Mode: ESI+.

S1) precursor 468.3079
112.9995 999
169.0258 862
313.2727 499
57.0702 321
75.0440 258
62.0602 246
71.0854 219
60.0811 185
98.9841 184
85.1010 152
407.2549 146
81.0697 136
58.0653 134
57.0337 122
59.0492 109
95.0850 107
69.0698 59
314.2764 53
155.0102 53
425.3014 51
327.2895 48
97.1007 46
Ion formula C22H47NO7P+; adduct and structure open. tR 228 s.
Assigned peaks: m/z 57.0337 C3H5O+; m/z 57.0702 C4H9+; m/z 58.0653 C3H8N+; m/z 59.0492 C3H7O+; m/z 60.0811 C3H10N+; m/z 62.0602 C2H8NO+; m/z 69.0698 C5H9+; m/z 71.0854 C5H11+; m/z 75.0440 C3H7O2+; m/z 81.0697 C6H9+; m/z 85.1010 C6H13+; m/z 95.0850 C7H11+; m/z 97.1007 C7H13+; m/z 98.9841 H4O4P+; m/z 112.9995 CH6O4P+; m/z 155.0102 C3H8O5P+; m/z 169.0258 C4H10O5P+; m/z 313.2727 C19H37O3+; m/z 327.2895 C20H39O3+; m/z 407.2549 C20H40O6P+ (loss of C2H7NO); m/z 425.3014 C21H46O6P+ (loss of HNCO)

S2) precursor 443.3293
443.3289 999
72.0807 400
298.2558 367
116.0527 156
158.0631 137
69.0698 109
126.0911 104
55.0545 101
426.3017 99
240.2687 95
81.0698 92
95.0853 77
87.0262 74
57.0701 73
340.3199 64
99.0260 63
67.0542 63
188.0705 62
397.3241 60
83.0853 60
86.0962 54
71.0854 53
C24H47N2O3S+; most likely C24H46N2O3S as [M+H]+. No structure assigned. tR 206 s.
Structure candidates for C24H46N2O3S [M+H]+, most likely first: CCCCCCCCCCCCCCCC1NC(C(=O)NC(C(=O)O)C(C)C)CS1 (in silico) (0.16); none of these (0.84)
Assigned peaks: m/z 55.0545 C4H7+; m/z 57.0701 C4H9+; m/z 67.0542 C5H7+; m/z 69.0698 C5H9+; m/z 71.0854 C5H11+; m/z 72.0807 C4H10N+; m/z 81.0698 C6H9+; m/z 83.0853 C6H11+; m/z 86.0962 C5H12N+; m/z 87.0262 C4H7S+; m/z 95.0853 C7H11+; m/z 99.0260 C5H7S+; m/z 116.0527 C5H10NS+; m/z 126.0911 C7H12NO+; m/z 158.0631 C7H12NOS+; m/z 240.2687 C16H34N+; m/z 298.2558 C18H36NS+; m/z 340.3199 C21H42NO2+; m/z 397.3241 C23H45N2OS+ (loss of CH2O2); m/z 426.3017 C24H44NO3S+ (loss of NH3); m/z 443.3289 precursor

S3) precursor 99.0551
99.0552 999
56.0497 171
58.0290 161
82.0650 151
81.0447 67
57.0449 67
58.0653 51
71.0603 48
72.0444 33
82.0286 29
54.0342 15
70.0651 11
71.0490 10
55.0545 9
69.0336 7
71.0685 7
Ion formula C4H7N2O+; adduct and structure open. tR 219 s.
Assigned peaks: m/z 54.0342 C3H4N+ (loss of CH3NO); m/z 56.0497 C3H6N+ (loss of HNCO); m/z 57.0449 C2H5N2+ (loss of C2H2O); m/z 58.0290 C2H4NO+ (loss of C2H3N); m/z 71.0603 C3H7N2+ (loss of CO); m/z 72.0444 C3H6NO+ (loss of HCN); m/z 81.0447 C4H5N2+ (loss of H2O); m/z 82.0286 C4H4NO+ (loss of NH3); m/z 99.0552 precursor

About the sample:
Organism or sample type: Mus musculus
Mass spectrometer: Q Exactive
Study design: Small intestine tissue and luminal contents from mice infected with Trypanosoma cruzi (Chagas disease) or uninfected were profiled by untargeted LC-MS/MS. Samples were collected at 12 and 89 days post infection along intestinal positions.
Sample metadata: material: small intestine contents; method: C8 reverse phase, positive mode, Q Exactive ddMS2; time: 89 days post infection; treatment: uninfected control
Dataset: Mice GIMap Small-Intestine Positive
